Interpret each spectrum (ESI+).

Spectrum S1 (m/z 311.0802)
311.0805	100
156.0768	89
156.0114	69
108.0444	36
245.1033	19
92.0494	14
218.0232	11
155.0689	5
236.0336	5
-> Level 2: Sulfadimethoxine | C12H14N4O4S | [M+H]+ | COc1cc(NS(=O)(=O)c2ccc(N)cc2)nc(OC)n1 Could also be Sulfadoxine (COc1ncnc(NS(=O)(=O)c2ccc(N)cc2)c1OC). Belongs to Benzenoids > Benzene and substituted derivatives. tR 3.5 min.
Annotated peaks: m/z 311.0805 C12H15N4O4S+ precursor; m/z 245.1033 C12H13N4O2+ (loss of H2O2S); m/z 218.0232 C6H8N3O4S+ (loss of C6H7N); m/z 156.0768 C6H10N3O2+ (loss of C6H5NO2S); m/z 156.0114 C6H6NO2S+ (loss of C6H9N3O2); m/z 108.0444 C6H6NO+; m/z 92.0494 C6H6N+

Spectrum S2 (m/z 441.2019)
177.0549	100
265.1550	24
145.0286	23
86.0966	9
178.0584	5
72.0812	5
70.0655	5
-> Formula C24H28N2O6, ion [M+H]+. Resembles Diferuloyl putrescine (COc1cc(C=CC(=O)NCCCCNC(=O)C=Cc2ccc(O)c(OC)c2)ccc1O) but not peak for peak; possibly an isomer. Compound class: Phenols. tR 3.6 min.
Annotated peaks: m/z 265.1550 C14H21N2O3+ (loss of C10H8O3); m/z 177.0549 C10H9O3+; m/z 145.0286 C9H5O2+

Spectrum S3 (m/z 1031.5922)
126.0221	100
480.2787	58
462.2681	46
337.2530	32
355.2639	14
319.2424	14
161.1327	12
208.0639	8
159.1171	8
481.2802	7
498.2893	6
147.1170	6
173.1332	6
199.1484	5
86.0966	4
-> The ion is C52H91N2O14S2+. Likely class: Steroids and steroid derivatives. tR 3.7 min.
Ranked candidates for C26H45NO7S [2M+H]+: 30% taurohyocholic acid, CC(CCC(=O)NCCS(=O)(=O)O)C1CCC2C3C(O)C(O)C4CC(O)CCC4(C)C3CCC12C; 70% not listed
Annotated peaks: m/z 498.2893 C26H44NO6S+; m/z 480.2787 C26H42NO5S+; m/z 462.2681 C26H40NO4S+; m/z 355.2639 C24H35O2+; m/z 208.0639 C7H14NO4S+; m/z 199.1484 C15H19+; m/z 173.1332 C13H17+; m/z 161.1327 C12H17+; m/z 159.1171 C12H15+; m/z 147.1170 C11H15+; m/z 126.0221 C2H8NO3S+; m/z 86.0966 C5H12N+

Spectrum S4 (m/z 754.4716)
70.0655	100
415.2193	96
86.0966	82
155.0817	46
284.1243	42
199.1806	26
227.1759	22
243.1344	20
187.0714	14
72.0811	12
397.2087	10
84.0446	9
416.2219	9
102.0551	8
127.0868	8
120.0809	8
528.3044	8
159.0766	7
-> Likely formula C36H63N7O10 ([M+H]+, ion C36H64N7O10+). tR 3.7 min.
Annotated peaks: m/z 528.3044 C24H42N5O8+; m/z 415.2193 C18H31N4O7+; m/z 284.1243 C12H18N3O5+; m/z 243.1344 C11H19N2O4+; m/z 227.1759 C12H23N2O2+; m/z 199.1806 C11H23N2O+; m/z 187.0714 C7H11N2O4+; m/z 159.0766 C6H11N2O3+; m/z 155.0817 C7H11N2O2+; m/z 127.0868 C6H11N2O+; m/z 120.0809 C8H10N+; m/z 102.0551 C4H8NO2+; m/z 86.0966 C5H12N+; m/z 84.0446 C4H6NO+; m/z 72.0811 C4H10N+; m/z 70.0655 C4H8N+

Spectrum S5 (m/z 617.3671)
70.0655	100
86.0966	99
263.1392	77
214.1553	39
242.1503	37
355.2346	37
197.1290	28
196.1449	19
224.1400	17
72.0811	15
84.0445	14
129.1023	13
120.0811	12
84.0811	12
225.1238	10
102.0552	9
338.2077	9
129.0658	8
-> Likely formula C31H48N6O7 ([M+H]+, ion C31H49N6O7+). Likely class: Polypeptides. tR 3.7 min.
Annotated peaks: m/z 355.2346 C17H31N4O4+; m/z 338.2077 C17H28N3O4+; m/z 263.1392 C14H19N2O3+; m/z 242.1503 C11H20N3O3+; m/z 225.1238 C11H17N2O3+; m/z 224.1400 C11H18N3O2+; m/z 214.1553 C10H20N3O2+; m/z 197.1290 C10H17N2O2+; m/z 196.1449 C10H18N3O+; m/z 129.0658 C5H9N2O2+; m/z 120.0811 C8H10N+; m/z 102.0552 C4H8NO2+; m/z 86.0966 C5H12N+; m/z 84.0811 C5H10N+; m/z 84.0445 C4H6NO+; m/z 72.0811 C4H10N+; m/z 70.0655 C4H8N+

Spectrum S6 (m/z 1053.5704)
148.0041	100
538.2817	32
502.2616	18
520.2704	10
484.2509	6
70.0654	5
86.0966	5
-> The ion is C52H90N2NaO14S2+. Likely class: Steroids and steroid derivatives. tR 3.7 min.
Ranked candidates for C26H45NO7S [2M+Na]+: 13% taurohyocholic acid, CC(CCC(=O)NCCS(=O)(=O)O)C1CCC2C3C(O)C(O)C4CC(O)CCC4(C)C3CCC12C; 7% Taurocholic acid, CC(CCC(=O)NCCS(=O)(=O)O)C1CCC2C3C(O)CC4CC(O)CCC4(C)C3CC(O)C12C; 80% not listed
Annotated peaks: m/z 148.0041 C2H7NNaO3S+; m/z 86.0966 C5H12N+; m/z 70.0654 C4H8N+

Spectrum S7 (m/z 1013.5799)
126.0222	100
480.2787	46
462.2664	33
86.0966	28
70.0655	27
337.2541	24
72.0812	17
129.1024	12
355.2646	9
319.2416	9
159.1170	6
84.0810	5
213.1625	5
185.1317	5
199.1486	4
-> The ion is C52H89N2O13S2+. Another ion of the same compound would help confirm this. tR 3.7 min.
Annotated peaks: m/z 480.2787 C26H42NO5S+; m/z 462.2664 C26H40NO4S+; m/z 355.2646 C24H35O2+; m/z 337.2541 C24H33O+; m/z 199.1486 C15H19+; m/z 159.1170 C12H15+; m/z 126.0222 C2H8NO3S+; m/z 86.0966 C5H12N+; m/z 84.0810 C5H10N+; m/z 72.0812 C4H10N+; m/z 70.0655 C4H8N+

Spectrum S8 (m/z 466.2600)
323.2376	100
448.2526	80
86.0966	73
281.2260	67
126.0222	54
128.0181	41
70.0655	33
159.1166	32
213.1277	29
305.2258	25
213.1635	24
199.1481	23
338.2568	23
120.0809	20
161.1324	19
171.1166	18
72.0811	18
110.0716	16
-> Precursor ion composition C25H40NO5S+; no structure assigned. tR 3.7 min.
Annotated peaks: m/z 448.2526 C25H38NO4S+ (loss of H2O); m/z 323.2376 C23H31O+ (loss of C2H9NO4S); m/z 305.2258 C23H29+ (loss of C2H11NO5S); m/z 281.2260 C21H29+ (loss of C4H11NO5S); m/z 213.1635 C16H21+; m/z 213.1277 C15H17O+; m/z 199.1481 C15H19+; m/z 171.1166 C13H15+; m/z 161.1324 C12H17+; m/z 159.1166 C12H15+; m/z 126.0222 C2H8NO3S+; m/z 120.0809 C8H10N+; m/z 86.0966 C5H12N+; m/z 72.0811 C4H10N+; m/z 70.0655 C4H8N+

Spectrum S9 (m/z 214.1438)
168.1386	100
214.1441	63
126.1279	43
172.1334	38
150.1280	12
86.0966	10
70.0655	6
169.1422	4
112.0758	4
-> Likely formula C11H19NO3 ([M+H]+, ion C11H20NO3+). Likely class: Carboxylic acids and derivatives. tR 3.8 min.
Ranked candidates for C11H19NO3 [M+H]+: 30% 4-methyl-2-[[(Z)-4-oxopent-2-en-2-yl]amino]pentanoic acid, CC(=O)C=C(C)NC(CC(C)C)C(=O)O; 3% CCC(C)C(NC(C)=CC(C)=O)C(=O)O (in silico); 67% not listed
Annotated peaks: m/z 214.1441 C11H20NO3+ precursor; m/z 172.1334 C9H18NO2+ (loss of C2H2O); m/z 168.1386 C10H18NO+ (loss of CH2O2); m/z 150.1280 C10H16N+ (loss of CH2O2 + H2O); m/z 126.1279 C8H16N+ (loss of C3H4O3); m/z 112.0758 C6H10NO+ (loss of C5H10O2); m/z 86.0966 C5H12N+ (loss of C6H8O3); m/z 70.0655 C4H8N+ (loss of C7H12O3)

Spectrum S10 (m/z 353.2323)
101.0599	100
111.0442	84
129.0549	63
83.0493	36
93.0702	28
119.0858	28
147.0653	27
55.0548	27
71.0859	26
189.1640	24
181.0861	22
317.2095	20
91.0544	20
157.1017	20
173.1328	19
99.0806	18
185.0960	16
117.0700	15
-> The ion is C20H33O5+. tR 3.8 min.
Annotated peaks: m/z 189.1640 C14H21+ (loss of C6H12O5); m/z 185.0960 C13H13O+ (loss of C7H20O4); m/z 181.0861 C10H13O3+ (loss of C10H20O2); m/z 173.1328 C13H17+ (loss of C7H16O5); m/z 157.1017 C12H13+ (loss of C8H20O5); m/z 147.0653 C6H11O4+; m/z 129.0549 C6H9O3+; m/z 119.0858 C9H11+; m/z 117.0700 C9H9+; m/z 111.0442 C6H7O2+; m/z 101.0599 C5H9O2+; m/z 99.0806 C6H11O+; m/z 93.0702 C7H9+; m/z 91.0544 C7H7+; m/z 83.0493 C5H7O+; m/z 71.0859 C5H11+; m/z 55.0548 C4H7+

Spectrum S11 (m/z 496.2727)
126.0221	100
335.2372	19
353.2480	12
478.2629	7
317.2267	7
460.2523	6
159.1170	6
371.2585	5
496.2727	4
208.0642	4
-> Likely formula C26H41NO6S ([M+H]+, ion C26H42NO6S+). Likely class: Steroids and steroid derivatives. tR 3.9 min.
Annotated peaks: m/z 496.2727 C26H42NO6S+ precursor; m/z 478.2629 C26H40NO5S+ (loss of H2O); m/z 460.2523 C26H38NO4S+ (loss of 2 H2O); m/z 371.2585 C24H35O3+ (loss of C2H7NO3S); m/z 353.2480 C24H33O2+ (loss of C2H9NO4S); m/z 335.2372 C24H31O+ (loss of C2H11NO5S); m/z 317.2267 C24H29+ (loss of C2H13NO6S); m/z 208.0642 C7H14NO4S+; m/z 159.1170 C12H15+; m/z 126.0221 C2H8NO3S+

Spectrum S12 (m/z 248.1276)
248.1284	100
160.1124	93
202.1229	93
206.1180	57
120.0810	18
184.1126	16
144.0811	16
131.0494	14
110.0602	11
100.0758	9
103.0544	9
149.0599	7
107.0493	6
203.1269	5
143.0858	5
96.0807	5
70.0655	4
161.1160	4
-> Likely formula C14H17NO3 ([M+H]+, ion C14H18NO3+). Likely class: Carboxylic acids and derivatives. tR 3.9 min.
Ranked candidates for C14H17NO3 [M+H]+: 44% 2-(4-oxopent-2-en-2-ylamino)-3-phenylpropanoic acid, CC(=O)C=C(C)NC(Cc1ccccc1)C(=O)O; 56% not listed
Annotated peaks: m/z 248.1284 C14H18NO3+ precursor; m/z 206.1180 C12H16NO2+ (loss of C2H2O); m/z 202.1229 C13H16NO+ (loss of CH2O2); m/z 184.1126 C13H14N+ (loss of CH2O2 + H2O); m/z 160.1124 C11H14N+ (loss of C3H4O3); m/z 149.0599 C9H9O2+ (loss of C5H9NO); m/z 144.0811 C10H10N+ (loss of C4H8O3); m/z 143.0858 C11H11+ (loss of C3H7NO3); m/z 131.0494 C9H7O+ (loss of C5H11NO2); m/z 120.0810 C8H10N+ (loss of C6H8O3); m/z 110.0602 C6H8NO+ (loss of C8H10O2); m/z 107.0493 C7H7O+ (loss of C7H11NO2); m/z 103.0544 C8H7+ (loss of C6H11NO3); m/z 100.0758 C5H10NO+ (loss of C9H8O2); m/z 96.0807 C6H10N+ (loss of C8H8O3); m/z 70.0655 C4H8N+ (loss of C10H10O3)

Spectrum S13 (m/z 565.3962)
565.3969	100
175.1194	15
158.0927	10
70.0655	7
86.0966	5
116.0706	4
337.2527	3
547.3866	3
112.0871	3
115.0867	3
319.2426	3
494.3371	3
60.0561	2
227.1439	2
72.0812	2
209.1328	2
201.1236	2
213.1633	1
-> [M+H]+ of C30H52N4O6: Arg-CA, CC(CCC(=O)NC(CCCNC(=N)N)C(=O)O)C1CCC2C3C(O)CC4CC(O)CCC4(C)C3CC(O)C12C, or an isomer much like it. Likely class: Steroids and steroid derivatives. tR 4.0 min.
Ranked candidates for C30H52N4O6 [M+H]+: 17% Arg-CA, CC(CCC(=O)NC(CCCNC(=N)N)C(=O)O)C1CCC2C3C(O)CC4CC(O)CCC4(C)C3CC(O)C12C; 83% not listed
Annotated peaks: m/z 565.3969 C30H53N4O6+ precursor; m/z 547.3866 C30H51N4O5+ (loss of H2O); m/z 494.3371 C30H44N3O3+ (loss of H9NO3); m/z 227.1439 C16H19O+; m/z 213.1633 C16H21+; m/z 209.1328 C16H17+; m/z 201.1236 C9H17N2O3+; m/z 175.1194 C6H15N4O2+; m/z 158.0927 C6H12N3O2+; m/z 116.0706 C5H10NO2+; m/z 115.0867 C5H11N2O+; m/z 112.0871 C5H10N3+; m/z 86.0966 C5H12N+; m/z 72.0812 C4H10N+; m/z 70.0655 C4H8N+

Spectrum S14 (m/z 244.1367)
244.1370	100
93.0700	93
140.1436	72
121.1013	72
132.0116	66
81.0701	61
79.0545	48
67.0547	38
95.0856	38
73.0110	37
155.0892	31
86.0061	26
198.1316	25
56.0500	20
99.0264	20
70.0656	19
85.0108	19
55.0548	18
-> The ion is C12H22NO2S+. Likely class: Carboxylic acids and derivatives. tR 4.1 min.
Annotated peaks: m/z 244.1370 C12H22NO2S+ precursor; m/z 198.1316 C11H20NS+ (loss of CH2O2); m/z 155.0892 C9H15S+ (loss of C3H7NO2); m/z 140.1436 C9H18N+ (loss of C3H4O2S); m/z 132.0116 C4H6NO2S+ (loss of C8H16); m/z 121.1013 C9H13+ (loss of C3H9NO2S); m/z 99.0264 C5H7S+ (loss of C7H15NO2); m/z 95.0856 C7H11+ (loss of C5H11NO2S); m/z 93.0700 C7H9+ (loss of C5H13NO2S); m/z 86.0061 C3H4NS+ (loss of C9H18O2); m/z 85.0108 C4H5S+ (loss of C8H17NO2); m/z 81.0701 C6H9+ (loss of C6H13NO2S); m/z 79.0545 C6H7+ (loss of C6H15NO2S); m/z 73.0110 C3H5S+ (loss of C9H17NO2); m/z 70.0656 C4H8N+ (loss of C8H14O2S); m/z 67.0547 C5H7+ (loss of C7H15NO2S); m/z 56.0500 C3H6N+ (loss of C9H16O2S); m/z 55.0548 C4H7+ (loss of C8H15NO2S)

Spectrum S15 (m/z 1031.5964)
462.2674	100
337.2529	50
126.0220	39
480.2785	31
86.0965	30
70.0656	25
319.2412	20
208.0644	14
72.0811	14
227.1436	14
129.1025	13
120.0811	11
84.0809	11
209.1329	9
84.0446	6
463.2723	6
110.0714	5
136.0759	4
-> The ion is C52H91N2O14S2+. Likely class: Steroids and steroid derivatives. tR 4.2 min.
Ranked candidates for C26H45NO7S [2M+H]+: 30% Taurocholic acid, CC(CCC(=O)NCCS(=O)(=O)O)C1CCC2C3C(O)CC4CC(O)CCC4(C)C3CC(O)C12C; 70% not listed
Annotated peaks: m/z 480.2785 C26H42NO5S+; m/z 462.2674 C26H40NO4S+; m/z 227.1436 C16H19O+; m/z 208.0644 C7H14NO4S+; m/z 136.0759 C8H10NO+; m/z 126.0220 C2H8NO3S+; m/z 120.0811 C8H10N+; m/z 86.0965 C5H12N+; m/z 84.0809 C5H10N+; m/z 84.0446 C4H6NO+; m/z 72.0811 C4H10N+; m/z 70.0656 C4H8N+

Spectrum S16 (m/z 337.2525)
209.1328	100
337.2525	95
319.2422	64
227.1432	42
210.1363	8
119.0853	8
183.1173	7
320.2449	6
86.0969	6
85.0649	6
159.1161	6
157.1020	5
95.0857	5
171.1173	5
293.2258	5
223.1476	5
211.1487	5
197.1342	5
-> Tentative composition C24H33O+. tR 4.2 min.
Annotated peaks: m/z 337.2525 C24H33O+ precursor; m/z 319.2422 C24H31+ (loss of H2O); m/z 293.2258 C22H29+ (loss of C2H4O); m/z 227.1432 C16H19O+ (loss of C8H14); m/z 223.1476 C17H19+ (loss of C7H14O); m/z 211.1487 C16H19+ (loss of C8H14O); m/z 209.1328 C16H17+ (loss of C8H16O); m/z 183.1173 C14H15+ (loss of C10H18O); m/z 171.1173 C13H15+ (loss of C11H18O); m/z 159.1161 C12H15+ (loss of C12H18O); m/z 157.1020 C12H13+ (loss of C12H20O); m/z 119.0853 C9H11+; m/z 95.0857 C7H11+; m/z 85.0649 C5H9O+

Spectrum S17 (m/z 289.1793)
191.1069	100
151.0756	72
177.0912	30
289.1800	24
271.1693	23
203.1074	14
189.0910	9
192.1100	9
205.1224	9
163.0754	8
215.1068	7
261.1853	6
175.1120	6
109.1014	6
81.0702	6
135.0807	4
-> The ion is C18H25O3+. tR 4.2 min.
Annotated peaks: m/z 289.1800 C18H25O3+ precursor; m/z 271.1693 C18H23O2+ (loss of H2O); m/z 261.1853 C17H25O2+ (loss of CO); m/z 215.1068 C14H15O2+ (loss of C4H10O); m/z 205.1224 C13H17O2+ (loss of C5H8O); m/z 203.1074 C13H15O2+ (loss of C5H10O); m/z 191.1069 C12H15O2+ (loss of C6H10O); m/z 189.0910 C12H13O2+ (loss of C6H12O); m/z 177.0912 C11H13O2+ (loss of C7H12O); m/z 175.1120 C12H15O+ (loss of C6H10O2); m/z 163.0754 C10H11O2+ (loss of C8H14O); m/z 151.0756 C9H11O2+ (loss of C9H14O); m/z 135.0807 C9H11O+ (loss of C9H14O2); m/z 109.1014 C8H13+ (loss of C10H12O3); m/z 81.0702 C6H9+

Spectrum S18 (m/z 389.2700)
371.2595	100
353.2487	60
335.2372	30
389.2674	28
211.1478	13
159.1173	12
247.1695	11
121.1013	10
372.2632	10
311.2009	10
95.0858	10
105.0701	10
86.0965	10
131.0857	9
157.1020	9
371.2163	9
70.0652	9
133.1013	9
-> The ion is C24H37O4+. Likely class: Steroids and steroid derivatives. tR 4.2 min.
Ranked candidates: 6% 9(11),(5beta)-Cholenic acid-3alpha-ol-12-one, CC(CCC(=O)O)C1CCC2C3CCC4CC(O)CCC4(C)C3=CC(=O)C12C as [M+H]+; 5% 3beta,7alpha,12alpha-Trihydroxychol-5-en-24-oic Acid, CC(CCC(=O)O)C1CCC2C3C(O)C=C4CC(O)CCC4(C)C3CC(O)C12C as [M+H-H2O]+; 89% not listed
Annotated peaks: m/z 389.2674 C24H37O4+ precursor; m/z 371.2595 C24H35O3+ (loss of H2O); m/z 353.2487 C24H33O2+ (loss of 2 H2O); m/z 335.2372 C24H31O+ (loss of 3 H2O); m/z 311.2009 C21H27O2+ (loss of C3H10O2); m/z 247.1695 C16H23O2+ (loss of C8H14O2); m/z 211.1478 C16H19+ (loss of C8H18O4); m/z 159.1173 C12H15+; m/z 157.1020 C12H13+; m/z 133.1013 C10H13+; m/z 131.0857 C10H11+; m/z 121.1013 C9H13+; m/z 105.0701 C8H9+; m/z 95.0858 C7H11+

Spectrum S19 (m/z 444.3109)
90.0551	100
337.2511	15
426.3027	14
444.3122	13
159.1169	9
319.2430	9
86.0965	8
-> The ion is C27H42NO4+. Likely class: Steroids and steroid derivatives. tR 4.2 min.
Annotated peaks: m/z 444.3122 C27H42NO4+ precursor; m/z 319.2430 C24H31+ (loss of C3H11NO4); m/z 159.1169 C12H15+; m/z 90.0551 C3H8NO2+; m/z 86.0965 C5H12N+

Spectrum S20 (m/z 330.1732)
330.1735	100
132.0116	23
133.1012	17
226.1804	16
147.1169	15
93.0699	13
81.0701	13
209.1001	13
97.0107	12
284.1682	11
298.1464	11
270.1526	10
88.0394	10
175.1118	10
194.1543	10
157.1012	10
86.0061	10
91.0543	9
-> Tentative composition C16H28NO4S+. tR 4.3 min.
Ranked candidates for C16H27NO4S [M+H]+: 11% COC(=O)CCCCCCC=CCCC1NC(C(=O)O)CS1 (in silico); 89% not listed
Annotated peaks: m/z 330.1735 C16H28NO4S+ precursor; m/z 298.1464 C15H24NO3S+ (loss of CH4O); m/z 284.1682 C15H26NO2S+ (loss of CH2O2); m/z 270.1526 C14H24NO2S+ (loss of C2H4O2); m/z 226.1804 C13H24NO2+ (loss of C3H4O2S); m/z 209.1001 C12H17OS+ (loss of C4H11NO3); m/z 194.1543 C12H20NO+ (loss of C4H8O3S); m/z 175.1118 C12H15O+ (loss of C4H13NO3S); m/z 157.1012 C12H13+ (loss of C4H15NO4S); m/z 147.1169 C11H15+ (loss of C5H13NO4S); m/z 133.1012 C10H13+ (loss of C6H15NO4S); m/z 132.0116 C4H6NO2S+ (loss of C12H22O2); m/z 97.0107 C5H5S+; m/z 93.0699 C7H9+; m/z 91.0543 C7H7+; m/z 88.0394 C3H6NO2+; m/z 86.0061 C3H4NS+; m/z 81.0701 C6H9+

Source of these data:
Sample origin: Mus musculus
Acquired on: Q Exactive
Preparation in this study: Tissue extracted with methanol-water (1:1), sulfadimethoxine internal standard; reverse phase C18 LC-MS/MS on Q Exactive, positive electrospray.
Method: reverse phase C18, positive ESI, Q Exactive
Extract: methanol-water (1:1)
Data set: ABX 3D Mouse Plates 1-16
Tags: 3DMouse
